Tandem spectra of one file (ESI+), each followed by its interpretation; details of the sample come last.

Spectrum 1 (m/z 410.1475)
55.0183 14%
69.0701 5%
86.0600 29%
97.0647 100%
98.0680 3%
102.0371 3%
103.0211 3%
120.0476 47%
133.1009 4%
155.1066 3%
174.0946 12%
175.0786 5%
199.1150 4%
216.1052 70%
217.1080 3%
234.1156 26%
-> Ion C16H28NO9S+, likely [M+H]+ of C16H27NO9S; structure open. Likely class: Fatty Acyls. Elutes at 2.8 min.
Fragment ions: 55.0183: C3H3O+; 69.0701: C5H9+; 86.0600: C4H8NO+; 97.0647: C6H9O+; 120.0476: C4H10NOS+; 174.0946: C8H16NOS+; 175.0786: C8H15O2S+; 199.1150: C11H19OS+; 216.1052: C10H18NO2S+; 234.1156: C10H20NO3S+

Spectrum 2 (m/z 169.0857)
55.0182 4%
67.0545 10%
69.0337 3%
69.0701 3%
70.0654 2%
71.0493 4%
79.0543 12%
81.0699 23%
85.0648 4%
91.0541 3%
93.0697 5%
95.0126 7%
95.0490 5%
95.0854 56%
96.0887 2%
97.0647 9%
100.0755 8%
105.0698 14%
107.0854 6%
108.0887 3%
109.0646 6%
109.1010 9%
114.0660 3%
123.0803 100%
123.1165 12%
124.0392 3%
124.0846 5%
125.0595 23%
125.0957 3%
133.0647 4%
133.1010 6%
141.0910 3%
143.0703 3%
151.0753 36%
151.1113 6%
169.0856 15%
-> Composition C9H13O3+; not identified further. Elutes at 2.8 min.
Fragment ions: 67.0545: C5H7+; 71.0493: C4H7O+ (C5H6O2 lost); 79.0543: C6H7+ (C3H6O3 lost); 81.0699: C6H9+ (C3H4O3 lost); 85.0648: C5H9O+ (C4H4O2 lost); 93.0697: C7H9+ (C2H4O3 lost); 95.0126: C5H3O2+ (C4H10O lost); 95.0490: C6H7O+ (C3H6O2 lost); 95.0854: C7H11+ (C2H2O3 lost); 97.0647: C6H9O+ (C3H4O2 lost); 105.0698: C8H9+ (CH2O2 + H2O lost); 107.0854: C8H11+ (CH2O3 lost); 109.0646: C7H9O+ (C2H4O2 lost); 123.0803: C8H11O+ (CH2O2 lost); 125.0595: C7H9O2+ (C2H4O lost); 151.0753: C9H11O2+ (H2O lost); 169.0856: C9H13O3+ precursor

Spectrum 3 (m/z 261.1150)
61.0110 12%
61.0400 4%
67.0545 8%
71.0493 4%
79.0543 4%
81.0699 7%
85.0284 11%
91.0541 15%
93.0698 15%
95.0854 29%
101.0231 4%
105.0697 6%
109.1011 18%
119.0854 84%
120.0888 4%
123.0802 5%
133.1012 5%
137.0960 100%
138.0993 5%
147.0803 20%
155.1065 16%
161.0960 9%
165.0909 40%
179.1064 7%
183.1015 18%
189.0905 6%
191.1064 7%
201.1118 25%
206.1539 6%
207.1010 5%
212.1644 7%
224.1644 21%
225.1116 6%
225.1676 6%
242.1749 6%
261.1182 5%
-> Composition C12H21O4S+; not identified further. This ion alone may not settle the call. Elutes at 2.7 min.
Fragment ions: 61.0110: C2H5S+; 67.0545: C5H7+; 81.0699: C6H9+; 85.0284: C4H5O2+; 91.0541: C7H7+; 93.0698: C7H9+; 95.0854: C7H11+; 101.0231: C4H5O3+; 105.0697: C8H9+; 109.1011: C8H13+; 119.0854: C9H11+; 123.0802: C8H11O+; 133.1012: C10H13+; 137.0960: C9H13O+; 147.0803: C10H11O+; 155.1065: C9H15O2+; 161.0960: C11H13O+; 165.0909: C10H13O2+ (C2H8O2S lost); 179.1064: C11H15O2+ (CH6O2S lost); 183.1015: C10H15O3+ (C2H6OS lost); 189.0905: C12H13O2+ (H8O2S lost); 191.1064: C12H15O2+ (H6O2S lost); 201.1118: C10H17O4+ (C2H4S lost); 207.1010: C12H15O3+ (H6OS lost); 225.1116: C12H17O4+ (H4S lost); 261.1182: C12H21O4S+ precursor

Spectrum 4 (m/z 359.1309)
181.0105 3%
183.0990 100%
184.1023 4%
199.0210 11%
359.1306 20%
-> Ion C14H24NaO9+, likely [M+Na]+ of C14H24O9; structure open. Elutes at 2.9 min.
Fragment ions: 183.0990: C8H16NaO3+; 199.0210: C6H8NaO6+; 359.1306: C14H24NaO9+ precursor

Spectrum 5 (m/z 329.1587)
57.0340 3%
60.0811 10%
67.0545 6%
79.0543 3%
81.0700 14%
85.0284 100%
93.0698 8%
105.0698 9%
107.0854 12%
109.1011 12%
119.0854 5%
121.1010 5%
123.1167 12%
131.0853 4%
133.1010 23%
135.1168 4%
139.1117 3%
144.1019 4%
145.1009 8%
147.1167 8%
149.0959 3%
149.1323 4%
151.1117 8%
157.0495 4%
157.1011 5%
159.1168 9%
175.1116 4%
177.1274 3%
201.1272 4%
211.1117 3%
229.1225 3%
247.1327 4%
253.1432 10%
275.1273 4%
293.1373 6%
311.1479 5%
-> Composition C16H25O7+; not identified further. Elutes at 2.9 min.
Fragment ions: 67.0545: C5H7+; 81.0700: C6H9+; 85.0284: C4H5O2+; 93.0698: C7H9+; 105.0698: C8H9+; 107.0854: C8H11+; 109.1011: C8H13+; 119.0854: C9H11+; 121.1010: C9H13+; 123.1167: C9H15+; 133.1010: C10H13+; 135.1168: C10H15+; 145.1009: C11H13+; 147.1167: C11H15+; 151.1117: C10H15O+; 157.1011: C12H13+; 159.1168: C12H15+; 253.1432: C14H21O4+ (C2H4O3 lost); 275.1273: C16H19O4+ (3 H2O lost); 293.1373: C16H21O5+ (2 H2O lost); 311.1479: C16H23O6+ (H2O lost)

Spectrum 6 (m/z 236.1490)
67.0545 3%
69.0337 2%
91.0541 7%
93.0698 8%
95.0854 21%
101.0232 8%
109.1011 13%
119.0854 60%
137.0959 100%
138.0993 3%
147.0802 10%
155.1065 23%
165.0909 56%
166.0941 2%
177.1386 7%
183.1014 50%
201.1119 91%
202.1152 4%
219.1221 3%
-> Ion C10H22NO5+, likely [M+NH4]+ of C10H18O5; structure open. Likely class: Hydroxy acids and derivatives. Elutes at 2.7 min.
Possible structures for C10H18O5 [M+NH4]+ (probability): Hydroxysebacic acid, O=C(O)CCCCCCC(O)CC(=O)O: 0.20; 4-hydroxydecanedioic acid, O=C(O)CCCCCC(O)CCC(=O)O: 0.04; none of these: 0.76
Fragment ions: 91.0541: C7H7+; 93.0698: C7H9+; 95.0854: C7H11+; 101.0232: C4H5O3+; 109.1011: C8H13+; 119.0854: C9H11+; 137.0959: C9H13O+ (CH9NO4 lost); 147.0802: C10H11O+ (H11NO4 lost); 155.1065: C9H15O2+ (CH7NO3 lost); 165.0909: C10H13O2+ (H9NO3 lost); 183.1014: C10H15O3+ (2 H2O + NH3 lost); 201.1119: C10H17O4+ (H2O + NH3 lost)

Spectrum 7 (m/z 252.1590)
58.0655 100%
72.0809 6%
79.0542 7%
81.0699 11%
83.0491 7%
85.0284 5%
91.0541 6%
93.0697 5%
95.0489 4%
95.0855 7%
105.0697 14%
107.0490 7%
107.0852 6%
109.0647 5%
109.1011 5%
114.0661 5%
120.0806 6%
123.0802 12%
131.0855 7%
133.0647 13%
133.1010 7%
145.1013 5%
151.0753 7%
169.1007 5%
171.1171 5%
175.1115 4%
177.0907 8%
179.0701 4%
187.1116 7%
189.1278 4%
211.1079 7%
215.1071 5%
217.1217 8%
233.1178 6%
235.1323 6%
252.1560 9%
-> Composition C14H22NO3+; not identified further. Elutes at 2.7 min.
Fragment ions: 79.0542: C6H7+; 81.0699: C6H9+; 83.0491: C5H7O+; 85.0284: C4H5O2+; 91.0541: C7H7+; 93.0697: C7H9+; 95.0855: C7H11+; 105.0697: C8H9+; 107.0490: C7H7O+; 107.0852: C8H11+; 109.0647: C7H9O+; 109.1011: C8H13+; 123.0802: C8H11O+; 131.0855: C10H11+; 133.0647: C9H9O+; 133.1010: C10H13+; 145.1013: C11H13+; 151.0753: C9H11O2+; 169.1007: C13H13+ (CH9NO3 lost); 171.1171: C13H15+ (CH7NO3 lost); 177.0907: C11H13O2+ (C3H9NO lost); 179.0701: C10H11O3+ (C4H11N lost); 187.1116: C13H15O+ (CH7NO2 lost); 189.1278: C13H17O+ (CH5NO2 lost); 217.1217: C14H17O2+ (H2O + NH3 lost); 235.1323: C14H19O3+ (NH3 lost)

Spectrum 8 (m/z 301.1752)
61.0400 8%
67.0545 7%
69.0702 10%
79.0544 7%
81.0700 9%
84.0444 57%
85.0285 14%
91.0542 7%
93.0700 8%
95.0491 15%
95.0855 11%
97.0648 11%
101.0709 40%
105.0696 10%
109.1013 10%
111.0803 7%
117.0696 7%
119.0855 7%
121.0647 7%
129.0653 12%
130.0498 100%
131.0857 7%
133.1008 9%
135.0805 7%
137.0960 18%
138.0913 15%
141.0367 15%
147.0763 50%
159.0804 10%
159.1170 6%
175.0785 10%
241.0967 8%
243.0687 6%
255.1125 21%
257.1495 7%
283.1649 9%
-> Ion C14H25N2O5+, likely [M+H]+ of C14H24N2O5; structure open. Likely class: Carboxylic acids and derivatives. Elutes at 2.8 min.
Fragment ions: 67.0545: C5H7+; 69.0702: C5H9+; 79.0544: C6H7+; 81.0700: C6H9+; 84.0444: C4H6NO+; 85.0285: C4H5O2+; 91.0542: C7H7+; 93.0700: C7H9+; 95.0491: C6H7O+; 95.0855: C7H11+; 97.0648: C6H9O+; 101.0709: C4H9N2O+; 105.0696: C8H9+; 109.1013: C8H13+; 111.0803: C7H11O+; 117.0696: C9H9+; 119.0855: C9H11+; 121.0647: C8H9O+; 129.0653: C5H9N2O2+; 130.0498: C5H8NO3+; 131.0857: C10H11+; 133.1008: C10H13+; 135.0805: C9H11O+; 137.0960: C9H13O+; 138.0913: C8H12NO+; 147.0763: C5H11N2O3+; 159.0804: C11H11O+; 159.1170: C12H15+; 257.1495: C12H21N2O4+ (C2H4O lost); 283.1649: C14H23N2O4+ (H2O lost)

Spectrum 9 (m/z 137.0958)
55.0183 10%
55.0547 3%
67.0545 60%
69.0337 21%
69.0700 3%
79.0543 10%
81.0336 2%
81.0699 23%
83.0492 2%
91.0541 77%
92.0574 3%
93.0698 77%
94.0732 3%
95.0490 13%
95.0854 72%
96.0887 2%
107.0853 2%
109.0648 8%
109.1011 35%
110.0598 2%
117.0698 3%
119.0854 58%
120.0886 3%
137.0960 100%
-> Composition C9H13O+; not identified further. Possibly formed in the source. Elutes at 2.7 min.
Fragment ions: 55.0183: C3H3O+ (C6H10 lost); 55.0547: C4H7+ (C5H6O lost); 67.0545: C5H7+ (C4H6O lost); 69.0337: C4H5O+ (C5H8 lost); 79.0543: C6H7+ (C3H6O lost); 81.0699: C6H9+ (C3H4O lost); 91.0541: C7H7+ (C2H6O lost); 93.0698: C7H9+ (C2H4O lost); 95.0490: C6H7O+ (C3H6 lost); 95.0854: C7H11+ (C2H2O lost); 109.0648: C7H9O+ (C2H4 lost); 109.1011: C8H13+ (CO lost); 119.0854: C9H11+ (H2O lost); 137.0960: C9H13O+ precursor

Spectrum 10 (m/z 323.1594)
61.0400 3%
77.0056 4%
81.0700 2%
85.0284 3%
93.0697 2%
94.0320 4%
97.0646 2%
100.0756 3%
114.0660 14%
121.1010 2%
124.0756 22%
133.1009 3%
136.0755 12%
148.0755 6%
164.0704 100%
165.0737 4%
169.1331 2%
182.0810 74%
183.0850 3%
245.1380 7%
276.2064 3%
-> Ion formula probably C16H23N2O5+. Elutes at 2.8 min.
Fragment ions: 124.0756: C7H10NO+; 136.0755: C8H10NO+; 148.0755: C9H10NO+; 164.0704: C9H10NO2+; 182.0810: C9H12NO3+; 245.1380: C12H21O5+ (C4H2N2 lost)

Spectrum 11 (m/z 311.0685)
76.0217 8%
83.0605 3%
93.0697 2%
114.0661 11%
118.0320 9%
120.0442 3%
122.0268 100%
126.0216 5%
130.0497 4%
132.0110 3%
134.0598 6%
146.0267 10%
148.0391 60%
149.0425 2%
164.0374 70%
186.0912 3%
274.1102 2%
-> Ion C13H15N2O5S+, likely [M+H]+ of C13H14N2O5S; structure open. Elutes at 2.8 min.
Fragment ions: 76.0217: C2H6NS+; 118.0320: C4H8NOS+; 122.0268: C3H8NO2S+; 126.0216: C2H8NO3S+; 134.0598: C8H8NO+; 146.0267: C5H8NO2S+; 148.0391: C8H6NO2+; 164.0374: C5H10NO3S+

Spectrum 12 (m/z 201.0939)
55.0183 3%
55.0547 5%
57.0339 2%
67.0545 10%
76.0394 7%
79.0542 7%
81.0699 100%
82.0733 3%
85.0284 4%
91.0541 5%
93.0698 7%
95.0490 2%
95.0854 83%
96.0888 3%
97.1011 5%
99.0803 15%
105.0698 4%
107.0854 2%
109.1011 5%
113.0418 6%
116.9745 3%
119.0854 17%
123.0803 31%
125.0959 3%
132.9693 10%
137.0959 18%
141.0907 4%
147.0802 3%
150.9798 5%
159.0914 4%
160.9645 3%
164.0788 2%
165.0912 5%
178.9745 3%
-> Composition C10H17O2S+; not identified further. Elutes at 2.9 min.
Fragment ions: 55.0547: C4H7+; 67.0545: C5H7+; 79.0542: C6H7+; 81.0699: C6H9+; 91.0541: C7H7+; 93.0698: C7H9+; 95.0854: C7H11+; 97.1011: C7H13+; 99.0803: C6H11O+; 109.1011: C8H13+ (C2H4O2S lost); 113.0418: C6H9S+ (C4H8O2 lost); 119.0854: C9H11+ (CH6O2S lost); 123.0803: C8H11O+ (C2H6OS lost); 137.0959: C9H13O+ (CH4OS lost); 165.0912: C10H13O2+ (H4S lost)

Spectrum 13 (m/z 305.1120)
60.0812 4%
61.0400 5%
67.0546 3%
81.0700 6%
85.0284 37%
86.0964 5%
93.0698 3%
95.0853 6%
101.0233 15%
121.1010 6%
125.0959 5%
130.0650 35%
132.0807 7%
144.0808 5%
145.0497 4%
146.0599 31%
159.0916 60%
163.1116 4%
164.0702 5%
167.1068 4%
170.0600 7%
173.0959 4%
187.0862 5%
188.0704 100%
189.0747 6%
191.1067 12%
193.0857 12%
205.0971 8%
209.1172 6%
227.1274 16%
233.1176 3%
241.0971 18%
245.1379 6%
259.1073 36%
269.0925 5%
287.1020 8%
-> C15H16N2O5, [M+H]+: 2-(3-carboxypropanoylamino)-3-indol-3-ylpropanoic acid or an isomer (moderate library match). C(=O)(O)C(Cc1c[nH]c2ccccc12)N=C(O)CCC(=O)O. Belongs to Organic acids and derivatives / Carboxylic acids and derivatives. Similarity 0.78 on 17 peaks. Elutes at 2.9 min.
Fragment ions: 101.0233: C4H5O3+; 130.0650: C9H8N+; 132.0807: C9H10N+; 144.0808: C10H10N+; 146.0599: C9H8NO+; 159.0916: C10H11N2+; 170.0600: C11H8NO+; 187.0862: C11H11N2O+; 188.0704: C11H10NO2+; 205.0971: C11H13N2O2+; 241.0971: C14H13N2O2+ (CH2O2 + H2O lost); 259.1073: C14H15N2O3+ (CH2O2 lost); 269.0925: C15H13N2O3+ (2 H2O lost); 287.1020: C15H15N2O4+ (H2O lost)

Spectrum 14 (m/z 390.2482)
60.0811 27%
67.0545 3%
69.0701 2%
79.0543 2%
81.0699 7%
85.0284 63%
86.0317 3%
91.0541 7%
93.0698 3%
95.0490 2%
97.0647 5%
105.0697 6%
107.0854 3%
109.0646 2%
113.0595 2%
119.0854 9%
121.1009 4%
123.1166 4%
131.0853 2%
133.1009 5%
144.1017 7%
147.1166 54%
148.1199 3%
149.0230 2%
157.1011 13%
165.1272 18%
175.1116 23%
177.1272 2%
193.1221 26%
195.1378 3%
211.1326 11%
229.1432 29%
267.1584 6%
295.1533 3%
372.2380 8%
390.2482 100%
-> Ion C19H36NO7+, likely [M+H]+ of C19H35NO7; structure open. Elutes at 2.9 min.
Fragment ions: 60.0811: C3H10N+; 67.0545: C5H7+; 81.0699: C6H9+; 85.0284: C4H5O2+; 91.0541: C7H7+; 93.0698: C7H9+; 97.0647: C6H9O+; 105.0697: C8H9+; 107.0854: C8H11+; 119.0854: C9H11+; 121.1009: C9H13+; 123.1166: C9H15+; 133.1009: C10H13+; 144.1017: C7H14NO2+; 147.1166: C11H15+; 157.1011: C12H13+; 165.1272: C11H17O+; 175.1116: C12H15O+; 193.1221: C12H17O2+; 195.1378: C12H19O2+; 211.1326: C12H19O3+; 229.1432: C12H21O4+; 295.1533: C16H23O5+ (C3H13NO2 lost); 372.2380: C19H34NO6+ (H2O lost); 390.2482: C19H36NO7+ precursor

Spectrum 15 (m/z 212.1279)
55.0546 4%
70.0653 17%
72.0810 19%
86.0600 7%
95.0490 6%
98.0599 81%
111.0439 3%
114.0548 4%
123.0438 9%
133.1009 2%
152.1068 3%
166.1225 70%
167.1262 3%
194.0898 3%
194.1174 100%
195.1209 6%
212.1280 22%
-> Ion C11H18NO3+, likely [M+H]+ of C11H17NO3; structure open. Elutes at 2.7 min.
Fragment ions: 70.0653: C4H8N+; 72.0810: C4H10N+; 86.0600: C4H8NO+; 95.0490: C6H7O+; 98.0599: C5H8NO+; 114.0548: C5H8NO2+ (C6H10O lost); 123.0438: C7H7O2+ (C4H11NO lost); 166.1225: C10H16NO+ (CH2O2 lost); 194.1174: C11H16NO2+ (H2O lost); 212.1280: C11H18NO3+ precursor

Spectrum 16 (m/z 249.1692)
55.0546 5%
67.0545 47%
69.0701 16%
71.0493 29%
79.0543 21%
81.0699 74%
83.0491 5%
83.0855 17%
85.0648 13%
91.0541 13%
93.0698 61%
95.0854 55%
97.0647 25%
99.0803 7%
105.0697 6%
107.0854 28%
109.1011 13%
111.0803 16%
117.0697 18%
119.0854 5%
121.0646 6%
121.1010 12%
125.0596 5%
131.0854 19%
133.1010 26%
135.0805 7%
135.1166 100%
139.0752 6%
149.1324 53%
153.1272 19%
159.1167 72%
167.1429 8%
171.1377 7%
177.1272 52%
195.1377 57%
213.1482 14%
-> Ion C12H25O5+, likely [M+H]+ of C12H24O5; structure open. Elutes at 2.9 min.
Possible structures for C12H24O5 [M+H]+ (probability): 3,5,7-trihydroxydodecanoic acid, CCCCCC(O)CC(O)CC(O)CC(=O)O: 0.26; none of these: 0.74
Fragment ions: 55.0546: C4H7+; 67.0545: C5H7+; 69.0701: C5H9+; 71.0493: C4H7O+; 79.0543: C6H7+; 81.0699: C6H9+; 83.0491: C5H7O+; 83.0855: C6H11+; 85.0648: C5H9O+; 91.0541: C7H7+; 93.0698: C7H9+; 95.0854: C7H11+; 97.0647: C6H9O+; 99.0803: C6H11O+; 105.0697: C8H9+; 107.0854: C8H11+; 109.1011: C8H13+; 111.0803: C7H11O+; 117.0697: C9H9+; 119.0854: C9H11+; 121.0646: C8H9O+; 121.1010: C9H13+; 125.0596: C7H9O2+; 131.0854: C10H11+; 133.1010: C10H13+; 135.0805: C9H11O+; 135.1166: C10H15+; 149.1324: C11H17+; 153.1272: C10H17O+ (C2H8O4 lost); 159.1167: C12H15+ (H10O5 lost); 167.1429: C11H19O+ (CH6O4 lost); 171.1377: C10H19O2+ (C2H6O3 lost); 177.1272: C12H17O+ (H8O4 lost); 195.1377: C12H19O2+ (3 H2O lost); 213.1482: C12H21O3+ (2 H2O lost)

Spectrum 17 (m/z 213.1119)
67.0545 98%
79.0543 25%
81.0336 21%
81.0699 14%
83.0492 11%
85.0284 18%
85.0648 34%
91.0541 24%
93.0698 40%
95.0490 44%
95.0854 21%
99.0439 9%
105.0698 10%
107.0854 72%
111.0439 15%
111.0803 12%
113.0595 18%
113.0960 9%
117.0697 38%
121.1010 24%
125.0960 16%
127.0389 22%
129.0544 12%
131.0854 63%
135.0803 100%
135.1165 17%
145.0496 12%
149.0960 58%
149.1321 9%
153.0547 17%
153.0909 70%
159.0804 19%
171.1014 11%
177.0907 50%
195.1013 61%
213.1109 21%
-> The ion is best explained as C11H17O4+. Elutes at 2.9 min.
Fragment ions: 67.0545: C5H7+; 79.0543: C6H7+; 81.0336: C5H5O+; 81.0699: C6H9+; 83.0492: C5H7O+; 85.0284: C4H5O2+; 85.0648: C5H9O+; 91.0541: C7H7+; 93.0698: C7H9+; 95.0490: C6H7O+; 95.0854: C7H11+; 99.0439: C5H7O2+; 105.0698: C8H9+; 107.0854: C8H11+; 111.0439: C6H7O2+; 111.0803: C7H11O+; 113.0595: C6H9O2+; 113.0960: C7H13O+; 117.0697: C9H9+ (C2H8O4 lost); 121.1010: C9H13+ (C2H4O4 lost); 125.0960: C8H13O+ (C3H4O3 lost); 127.0389: C6H7O3+ (C5H10O lost); 129.0544: C6H9O3+ (C5H8O lost); 131.0854: C10H11+ (CH6O4 lost); 135.0803: C9H11O+ (C2H6O3 lost); 135.1165: C10H15+ (CH2O4 lost); 145.0496: C6H9O4+ (C5H8 lost); 149.0960: C10H13O+ (CH2O2 + H2O lost); 153.0547: C8H9O3+ (C3H8O lost); 153.0909: C9H13O2+ (C2H4O2 lost); 159.0804: C11H11O+ (3 H2O lost); 171.1014: C9H15O3+ (C2H2O lost); 177.0907: C11H13O2+ (2 H2O lost); 195.1013: C11H15O3+ (H2O lost); 213.1109: C11H17O4+ precursor

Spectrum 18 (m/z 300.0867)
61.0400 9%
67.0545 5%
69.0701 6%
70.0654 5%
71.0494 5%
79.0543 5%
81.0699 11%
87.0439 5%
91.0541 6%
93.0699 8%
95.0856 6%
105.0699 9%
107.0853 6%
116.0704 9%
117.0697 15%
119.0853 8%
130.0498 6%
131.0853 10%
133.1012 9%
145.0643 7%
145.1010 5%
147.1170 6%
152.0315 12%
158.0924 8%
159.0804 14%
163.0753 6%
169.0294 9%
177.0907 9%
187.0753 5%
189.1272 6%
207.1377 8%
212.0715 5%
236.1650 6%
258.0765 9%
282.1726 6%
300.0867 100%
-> Ion C11H19NNaO5S+, likely [M+Na]+ of C11H19NO5S; structure open. Likely class: Carboxylic acids and derivatives. This ion alone may not settle the call. Elutes at 2.9 min.
Fragment ions: 67.0545: C5H7+; 69.0701: C5H9+; 70.0654: C4H8N+; 71.0494: C4H7O+; 79.0543: C6H7+; 81.0699: C6H9+; 87.0439: C4H7O2+; 91.0541: C7H7+; 93.0699: C7H9+; 95.0856: C7H11+; 105.0699: C8H9+; 107.0853: C8H11+; 116.0704: C5H10NO2+; 117.0697: C9H9+; 119.0853: C9H11+; 130.0498: C5H8NO3+; 131.0853: C10H11+; 133.1012: C10H13+; 145.0643: C10H9O+; 145.1010: C11H13+; 147.1170: C11H15+; 152.0315: C5H7NNaO3+; 159.0804: C11H11O+; 163.0753: C10H11O2+; 169.0294: C6H10NaO2S+; 187.0753: C7H16NaO2S+; 212.0715: C8H15NNaO2S+ (C3H4O3 lost); 258.0765: C9H17NNaO4S+ (C2H2O lost); 300.0867: C11H19NNaO5S+ precursor

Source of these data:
Sample origin: Homo sapiens
Mass spectrometer: Q Exactive
Material: urine
Clinical group: type 1 diabetes, overweight
Method: C18 RP-UHPLC, positive mode, Q Exactive
Title: IIN - Seed Urine Data
Keywords: Urine, Diabetes, Human
Repository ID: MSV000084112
